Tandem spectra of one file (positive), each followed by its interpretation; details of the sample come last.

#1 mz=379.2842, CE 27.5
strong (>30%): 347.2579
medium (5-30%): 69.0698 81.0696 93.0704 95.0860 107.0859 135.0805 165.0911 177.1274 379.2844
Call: Ion formula C23H39O4+; adduct and structure open. (p = 0.99).
Peak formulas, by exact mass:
m/z 69.0698 C5H9+
m/z 81.0696 C6H9+
m/z 93.0704 C7H9+
m/z 95.0860 C7H11+
m/z 107.0859 C8H11+
m/z 135.0805 C9H11O+
m/z 165.0911 C10H13O2+
m/z 177.1274 C12H17O+
m/z 347.2579 C22H35O3+ (CH4O lost)
m/z 379.2844 C23H39O4+ precursor

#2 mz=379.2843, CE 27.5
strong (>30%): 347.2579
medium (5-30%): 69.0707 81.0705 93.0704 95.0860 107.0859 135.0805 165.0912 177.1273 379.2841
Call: Ion formula C23H39O4+; adduct and structure open. (p = 0.99).
Peak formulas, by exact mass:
m/z 69.0707 C5H9+
m/z 81.0705 C6H9+
m/z 93.0704 C7H9+
m/z 95.0860 C7H11+
m/z 107.0859 C8H11+
m/z 135.0805 C9H11O+
m/z 165.0912 C10H13O2+
m/z 177.1273 C12H17O+
m/z 347.2579 C22H35O3+ (CH4O lost)
m/z 379.2841 C23H39O4+ precursor

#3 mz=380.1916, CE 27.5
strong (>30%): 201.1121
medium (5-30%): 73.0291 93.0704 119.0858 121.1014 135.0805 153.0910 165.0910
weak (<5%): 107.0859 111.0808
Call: Level 3: related to the [M+NH4]+ ion of Deoxyloganic acid (Not validated), CC1CCC2C(C(=O)O)=COC(OC3OC(CO)C(O)C(O)C3O)C12, with +H2 (+2.0157 Da). Likely C16H26O9, observed as [M+NH4]+. The formula is firmer than the structure.
Peak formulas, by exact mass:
m/z 73.0291 C3H5O2+
m/z 93.0704 C7H9+
m/z 107.0859 C8H11+
m/z 111.0808 C7H11O+
m/z 119.0858 C9H11+
m/z 121.1014 C9H13+
m/z 135.0805 C9H11O+
m/z 153.0910 C9H13O2+
m/z 165.0910 C10H13O2+
m/z 201.1121 C10H17O4+

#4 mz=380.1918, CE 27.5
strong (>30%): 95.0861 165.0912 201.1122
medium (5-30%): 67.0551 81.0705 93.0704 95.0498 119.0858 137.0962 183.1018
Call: Ion C16H30NO9+, likely [M+NH4]+ of C16H26O9; structure open. (p = 0.96).
Peak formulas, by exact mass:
m/z 67.0551 C5H7+
m/z 81.0705 C6H9+
m/z 93.0704 C7H9+
m/z 95.0498 C6H7O+
m/z 95.0861 C7H11+
m/z 119.0858 C9H11+
m/z 137.0962 C9H13O+
m/z 165.0912 C10H13O2+
m/z 183.1018 C10H15O3+
m/z 201.1122 C10H17O4+

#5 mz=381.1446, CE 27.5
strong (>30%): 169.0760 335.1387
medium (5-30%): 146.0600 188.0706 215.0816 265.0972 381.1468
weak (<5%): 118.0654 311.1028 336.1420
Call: Ion C21H21N2O5+, likely [M+H]+ of C21H20N2O5; structure open. (p = 0.97).
Chance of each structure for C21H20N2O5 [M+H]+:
C=CC1C(O)OC=C2C(=O)N3C(C(=O)O)Cc4c([nH]c5ccccc45)C3CC21 (in silico), p=0.14
not listed, p=0.86
Peak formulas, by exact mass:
m/z 118.0654 C8H8N+
m/z 146.0600 C9H8NO+
m/z 169.0760 C11H9N2+
m/z 188.0706 C11H10NO2+
m/z 215.0816 C12H11N2O2+
m/z 265.0972 C16H13N2O2+
m/z 311.1028 C17H15N2O4+ (C4H6O lost)
m/z 335.1387 C20H19N2O3+ (CH2O2 lost)
m/z 381.1468 C21H21N2O5+ precursor

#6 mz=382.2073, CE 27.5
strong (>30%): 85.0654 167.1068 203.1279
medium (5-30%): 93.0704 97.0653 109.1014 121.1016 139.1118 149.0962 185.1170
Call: Ion C16H32NO9+, likely [M+NH4]+ of C16H28O9; structure open. (p = 0.94).
Peak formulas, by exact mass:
m/z 85.0654 C5H9O+
m/z 93.0704 C7H9+
m/z 97.0653 C6H9O+
m/z 109.1014 C8H13+
m/z 121.1016 C9H13+
m/z 139.1118 C9H15O+
m/z 149.0962 C10H13O+
m/z 167.1068 C10H15O2+
m/z 185.1170 C10H17O3+
m/z 203.1279 C10H19O4+

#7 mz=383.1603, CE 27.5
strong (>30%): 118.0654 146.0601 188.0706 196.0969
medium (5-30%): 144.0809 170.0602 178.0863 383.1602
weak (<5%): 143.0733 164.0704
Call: Ion C21H23N2O5+, likely [M+H]+ of C21H22N2O5; structure open. (p = 0.74).
Chance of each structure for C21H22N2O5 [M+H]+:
CC1OC=C(C(=O)O)C2CC3c4[nH]c5ccccc5c4CC(C(=O)O)N3CC12, p=0.20
not listed, p=0.80
Peak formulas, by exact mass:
m/z 118.0654 C8H8N+
m/z 144.0809 C10H10N+
m/z 146.0601 C9H8NO+
m/z 164.0704 C9H10NO2+
m/z 170.0602 C11H8NO+
m/z 178.0863 C10H12NO2+
m/z 188.0706 C11H10NO2+
m/z 196.0969 C10H14NO3+
m/z 383.1602 C21H23N2O5+ precursor

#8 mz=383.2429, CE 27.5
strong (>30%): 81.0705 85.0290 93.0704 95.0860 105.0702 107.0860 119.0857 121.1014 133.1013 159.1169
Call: Ion C21H35O6+, likely [M+H]+ of C21H34O6; structure open. (p = 0.77).
Peak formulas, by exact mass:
m/z 81.0705 C6H9+
m/z 85.0290 C4H5O2+
m/z 93.0704 C7H9+
m/z 95.0860 C7H11+
m/z 105.0702 C8H9+
m/z 107.0860 C8H11+
m/z 119.0857 C9H11+
m/z 121.1014 C9H13+
m/z 133.1013 C10H13+
m/z 159.1169 C12H15+

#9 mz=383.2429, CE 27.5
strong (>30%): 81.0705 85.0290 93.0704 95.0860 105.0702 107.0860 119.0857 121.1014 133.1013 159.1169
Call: Ion C21H35O6+, likely [M+H]+ of C21H34O6; structure open. (p = 0.77).
Peak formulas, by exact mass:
m/z 81.0705 C6H9+
m/z 85.0290 C4H5O2+
m/z 93.0704 C7H9+
m/z 95.0860 C7H11+
m/z 105.0702 C8H9+
m/z 107.0860 C8H11+
m/z 119.0857 C9H11+
m/z 121.1014 C9H13+
m/z 133.1013 C10H13+
m/z 159.1169 C12H15+

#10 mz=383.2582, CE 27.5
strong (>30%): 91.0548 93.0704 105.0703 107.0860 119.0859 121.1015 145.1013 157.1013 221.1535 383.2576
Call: Ion C25H35O3+, likely [M+H]+ of C25H34O3; structure open. Class: Prenol lipids. (p = 0.74).
Chance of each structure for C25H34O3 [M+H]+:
5,6-epoxy-3-hydroxy-5,6-dihydro-12'-apo-beta-caroten-12'-al, CC(C=O)=CC=CC=C(C)C=CC=C(C)C=CC12OC1(C)CC(O)CC2(C)C, p=0.25
CC(C=O)=CC=CC=C(C)C=CC=C(C)C=C=C1C(C)(C)CC(O)CC1(C)O, p=0.04
CC(C=CC=C(C)C=CC1=C(C)C(=O)C(O)CC1(C)C)=CC=CC=C(C)CO (in silico), p=0.03
not listed, p=0.68
Peak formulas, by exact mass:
m/z 91.0548 C7H7+
m/z 93.0704 C7H9+
m/z 105.0703 C8H9+
m/z 107.0860 C8H11+
m/z 119.0859 C9H11+
m/z 121.1015 C9H13+
m/z 145.1013 C11H13+
m/z 157.1013 C12H13+
m/z 221.1535 C14H21O2+
m/z 383.2576 C25H35O3+ precursor

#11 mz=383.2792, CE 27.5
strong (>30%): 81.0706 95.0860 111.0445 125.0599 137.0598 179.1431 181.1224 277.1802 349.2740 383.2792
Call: Ion C22H39O5+, likely [M+H]+ of C22H38O5; structure open. (p = 0.85).
Peak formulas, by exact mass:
m/z 81.0706 C6H9+
m/z 95.0860 C7H11+
m/z 111.0445 C6H7O2+
m/z 125.0599 C7H9O2+
m/z 137.0598 C8H9O2+
m/z 179.1431 C12H19O+
m/z 181.1224 C11H17O2+
m/z 383.2792 C22H39O5+ precursor

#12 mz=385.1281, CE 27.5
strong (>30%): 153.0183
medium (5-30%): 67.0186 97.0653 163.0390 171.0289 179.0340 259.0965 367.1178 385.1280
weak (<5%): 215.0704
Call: Ion C21H21O7+, likely [M+H]+ of C21H20O7; structure open. (p = 0.95).
Peak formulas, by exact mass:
m/z 67.0186 C4H3O+
m/z 97.0653 C6H9O+
m/z 153.0183 C7H5O4+
m/z 163.0390 C9H7O3+
m/z 171.0289 C7H7O5+
m/z 179.0340 C9H7O4+
m/z 259.0965 C15H15O4+
m/z 367.1178 C21H19O6+ (H2O lost)
m/z 385.1280 C21H21O7+ precursor

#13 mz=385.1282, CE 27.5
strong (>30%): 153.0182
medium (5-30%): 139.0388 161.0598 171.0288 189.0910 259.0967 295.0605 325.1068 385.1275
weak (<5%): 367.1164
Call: Ion C21H21O7+, likely [M+H]+ of C21H20O7; structure open. (p = 0.95).
Peak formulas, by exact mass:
m/z 139.0388 C7H7O3+
m/z 153.0182 C7H5O4+
m/z 161.0598 C10H9O2+
m/z 171.0288 C7H7O5+
m/z 189.0910 C12H13O2+
m/z 259.0967 C15H15O4+
m/z 295.0605 C17H11O5+ (C4H10O2 lost)
m/z 325.1068 C19H17O5+ (C2H4O2 lost)
m/z 385.1275 C21H21O7+ precursor

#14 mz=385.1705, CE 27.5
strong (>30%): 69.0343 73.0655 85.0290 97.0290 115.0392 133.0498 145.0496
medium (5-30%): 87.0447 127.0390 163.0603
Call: Ion C15H29O11+, likely [M+H]+ of C15H28O11; structure open. (p = 0.98).
Peak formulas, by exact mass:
m/z 69.0343 C4H5O+
m/z 73.0655 C4H9O+
m/z 85.0290 C4H5O2+
m/z 87.0447 C4H7O2+
m/z 97.0290 C5H5O2+
m/z 115.0392 C5H7O3+
m/z 127.0390 C6H7O3+
m/z 133.0498 C5H9O4+
m/z 145.0496 C6H9O4+
m/z 163.0603 C6H11O5+

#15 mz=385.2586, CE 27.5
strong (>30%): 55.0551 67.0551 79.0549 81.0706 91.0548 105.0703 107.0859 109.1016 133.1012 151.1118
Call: Ion formula C21H37O6+; adduct and structure open. (p = 0.99).
Peak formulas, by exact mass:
m/z 55.0551 C4H7+
m/z 67.0551 C5H7+
m/z 79.0549 C6H7+
m/z 81.0706 C6H9+
m/z 91.0548 C7H7+
m/z 105.0703 C8H9+
m/z 107.0859 C8H11+
m/z 109.1016 C8H13+
m/z 133.1012 C10H13+
m/z 151.1118 C10H15O+

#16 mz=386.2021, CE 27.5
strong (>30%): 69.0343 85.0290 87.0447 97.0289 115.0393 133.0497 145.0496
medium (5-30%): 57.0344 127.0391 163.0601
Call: Ion C15H32NO10+, likely [M+NH4]+ of C15H28O10; structure open. (p = 0.98).
Peak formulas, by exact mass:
m/z 57.0344 C3H5O+
m/z 69.0343 C4H5O+
m/z 85.0290 C4H5O2+
m/z 87.0447 C4H7O2+
m/z 97.0289 C5H5O2+
m/z 115.0393 C5H7O3+
m/z 127.0391 C6H7O3+
m/z 133.0497 C5H9O4+
m/z 145.0496 C6H9O4+
m/z 163.0601 C6H11O5+

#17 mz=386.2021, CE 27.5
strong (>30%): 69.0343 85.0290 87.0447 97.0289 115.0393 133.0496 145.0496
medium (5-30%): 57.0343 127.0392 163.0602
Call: Ion C15H32NO10+, likely [M+NH4]+ of C15H28O10; structure open. (p = 0.99).
Peak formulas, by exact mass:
m/z 57.0343 C3H5O+
m/z 69.0343 C4H5O+
m/z 85.0290 C4H5O2+
m/z 87.0447 C4H7O2+
m/z 97.0289 C5H5O2+
m/z 115.0393 C5H7O3+
m/z 127.0392 C6H7O3+
m/z 133.0496 C5H9O4+
m/z 145.0496 C6H9O4+
m/z 163.0602 C6H11O5+

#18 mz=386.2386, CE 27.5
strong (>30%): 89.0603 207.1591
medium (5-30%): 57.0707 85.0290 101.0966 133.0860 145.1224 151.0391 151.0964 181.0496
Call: Ion C16H36NO9+, likely [M+NH4]+ of C16H32O9; structure open. (p = 0.98).
Chance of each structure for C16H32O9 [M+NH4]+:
CCCCOCCOCCOCCOC1OC(CO)C(O)C(O)C1O (in silico), p=0.22
not listed, p=0.78
Peak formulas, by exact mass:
m/z 57.0707 C4H9+
m/z 85.0290 C4H5O2+
m/z 89.0603 C4H9O2+
m/z 101.0966 C6H13O+
m/z 133.0860 C6H13O3+
m/z 145.1224 C8H17O2+
m/z 151.0391 C8H7O3+
m/z 151.0964 C6H15O4+
m/z 181.0496 C9H9O4+
m/z 207.1591 C10H23O4+

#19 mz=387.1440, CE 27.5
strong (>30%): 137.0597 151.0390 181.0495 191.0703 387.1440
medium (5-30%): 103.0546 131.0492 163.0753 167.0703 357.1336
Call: Ion formula C21H23O7+; adduct and structure open. (p = 1.00).
Peak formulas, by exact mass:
m/z 103.0546 C8H7+
m/z 131.0492 C9H7O+
m/z 137.0597 C8H9O2+
m/z 151.0390 C8H7O3+
m/z 163.0753 C10H11O2+
m/z 167.0703 C9H11O3+
m/z 181.0495 C9H9O4+
m/z 191.0703 C11H11O3+
m/z 357.1336 C20H21O6+ (CH2O lost)
m/z 387.1440 C21H23O7+ precursor

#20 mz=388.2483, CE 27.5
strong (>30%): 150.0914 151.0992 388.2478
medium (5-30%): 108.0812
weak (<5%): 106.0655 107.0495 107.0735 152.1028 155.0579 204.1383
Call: Tentative composition C23H34NO4+. (p = 0.67).
Peak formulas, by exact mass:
m/z 106.0655 C7H8N+
m/z 108.0812 C7H10N+
m/z 150.0914 C9H12NO+
m/z 151.0992 C9H13NO+•
m/z 204.1383 C13H18NO+
m/z 388.2478 C23H34NO4+ precursor

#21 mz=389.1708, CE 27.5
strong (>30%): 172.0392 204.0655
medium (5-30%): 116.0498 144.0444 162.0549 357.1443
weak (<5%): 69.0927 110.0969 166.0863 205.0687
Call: Ion C20H25N2O6+, likely [M+H]+ of C20H24N2O6; structure open. (p = 0.72).
Peak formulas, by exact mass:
m/z 116.0498 C8H6N+
m/z 144.0444 C9H6NO+
m/z 162.0549 C9H8NO2+
m/z 172.0392 C10H6NO2+
m/z 204.0655 C11H10NO3+
m/z 357.1443 C19H21N2O5+ (CH4O lost)

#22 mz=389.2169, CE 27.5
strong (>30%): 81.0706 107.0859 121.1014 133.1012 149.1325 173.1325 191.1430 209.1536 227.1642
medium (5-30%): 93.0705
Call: Ion C19H33O8+, likely [M+H]+ of C19H32O8; structure open. Class: Fatty Acyls. (p = 0.97).
Peak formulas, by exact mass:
m/z 81.0706 C6H9+
m/z 93.0705 C7H9+
m/z 107.0859 C8H11+
m/z 121.1014 C9H13+
m/z 133.1012 C10H13+
m/z 149.1325 C11H17+
m/z 173.1325 C13H17+
m/z 191.1430 C13H19O+
m/z 209.1536 C13H21O2+
m/z 227.1642 C13H23O3+

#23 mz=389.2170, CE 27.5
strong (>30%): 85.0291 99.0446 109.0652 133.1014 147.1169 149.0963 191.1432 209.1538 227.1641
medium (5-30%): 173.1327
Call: Ion C19H33O8+, likely [M+H]+ of C19H32O8; structure open. (p = 0.88).
Peak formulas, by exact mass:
m/z 85.0291 C4H5O2+
m/z 99.0446 C5H7O2+
m/z 109.0652 C7H9O+
m/z 133.1014 C10H13+
m/z 147.1169 C11H15+
m/z 149.0963 C10H13O+
m/z 173.1327 C13H17+
m/z 191.1432 C13H19O+
m/z 209.1538 C13H21O2+
m/z 227.1641 C13H23O3+

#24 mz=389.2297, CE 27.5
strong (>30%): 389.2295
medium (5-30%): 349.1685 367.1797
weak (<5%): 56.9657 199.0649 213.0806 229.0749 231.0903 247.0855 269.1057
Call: No annotation.

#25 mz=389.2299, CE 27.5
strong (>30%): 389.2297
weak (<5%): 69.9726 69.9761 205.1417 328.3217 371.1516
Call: Not annotated.

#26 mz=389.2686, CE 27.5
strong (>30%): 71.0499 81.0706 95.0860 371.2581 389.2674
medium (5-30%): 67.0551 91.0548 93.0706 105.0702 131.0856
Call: Ion formula C24H37O4+; adduct and structure open. (p = 1.00).
Peak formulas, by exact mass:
m/z 67.0551 C5H7+
m/z 71.0499 C4H7O+
m/z 81.0706 C6H9+
m/z 91.0548 C7H7+
m/z 93.0706 C7H9+
m/z 95.0860 C7H11+
m/z 105.0702 C8H9+
m/z 131.0856 C10H11+
m/z 371.2581 C24H35O3+ (H2O lost)
m/z 389.2674 C24H37O4+ precursor

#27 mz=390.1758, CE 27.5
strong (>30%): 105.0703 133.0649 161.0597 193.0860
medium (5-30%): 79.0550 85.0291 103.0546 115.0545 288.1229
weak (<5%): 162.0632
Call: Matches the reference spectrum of Syringin. Formula C17H24O9, ion [M+NH4]+, structure COc1cc(C=CCO)cc(OC)c1OC1OC(CO)C(O)C(O)C1O. No standard was run, so an isomer is possible.
Peak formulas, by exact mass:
m/z 79.0550 C6H7+
m/z 85.0291 C4H5O2+
m/z 103.0546 C8H7+
m/z 105.0703 C8H9+
m/z 115.0545 C9H7+
m/z 133.0649 C9H9O+
m/z 161.0597 C10H9O2+
m/z 193.0860 C11H13O3+

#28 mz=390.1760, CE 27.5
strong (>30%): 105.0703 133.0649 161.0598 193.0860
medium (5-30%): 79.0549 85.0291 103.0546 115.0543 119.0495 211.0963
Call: C17H24O9, seen as [M+NH4]+. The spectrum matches Syringin, C(O)C1OC(Oc2c(OC)cc(C=CCO)cc2OC)C(O)C(O)C1O (MSI level 2). Isomers are not excluded.
Peak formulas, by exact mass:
m/z 79.0549 C6H7+
m/z 85.0291 C4H5O2+
m/z 103.0546 C8H7+
m/z 105.0703 C8H9+
m/z 115.0543 C9H7+
m/z 119.0495 C8H7O+
m/z 133.0649 C9H9O+
m/z 161.0598 C10H9O2+
m/z 193.0860 C11H13O3+
m/z 211.0963 C11H15O4+

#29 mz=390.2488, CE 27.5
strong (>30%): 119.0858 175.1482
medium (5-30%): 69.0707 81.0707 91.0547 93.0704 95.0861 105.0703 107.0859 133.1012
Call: Ion C19H36NO7+, likely [M+NH4]+ of C19H32O7; structure open. (p = 0.97).
Peak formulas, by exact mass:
m/z 69.0707 C5H9+
m/z 81.0707 C6H9+
m/z 91.0547 C7H7+
m/z 93.0704 C7H9+
m/z 95.0861 C7H11+
m/z 105.0703 C8H9+
m/z 107.0859 C8H11+
m/z 119.0858 C9H11+
m/z 133.1012 C10H13+
m/z 175.1482 C13H19+

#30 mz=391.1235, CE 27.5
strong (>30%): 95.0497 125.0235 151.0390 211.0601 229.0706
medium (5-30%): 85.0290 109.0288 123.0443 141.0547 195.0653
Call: Ion C16H23O11+, likely [M+H]+ of C16H22O11; structure open. (p = 0.96).
Peak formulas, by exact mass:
m/z 85.0290 C4H5O2+
m/z 95.0497 C6H7O+
m/z 109.0288 C6H5O2+
m/z 123.0443 C7H7O2+
m/z 125.0235 C6H5O3+
m/z 141.0547 C7H9O3+
m/z 151.0390 C8H7O3+
m/z 195.0653 C10H11O4+
m/z 211.0601 C10H11O5+
m/z 229.0706 C10H13O6+
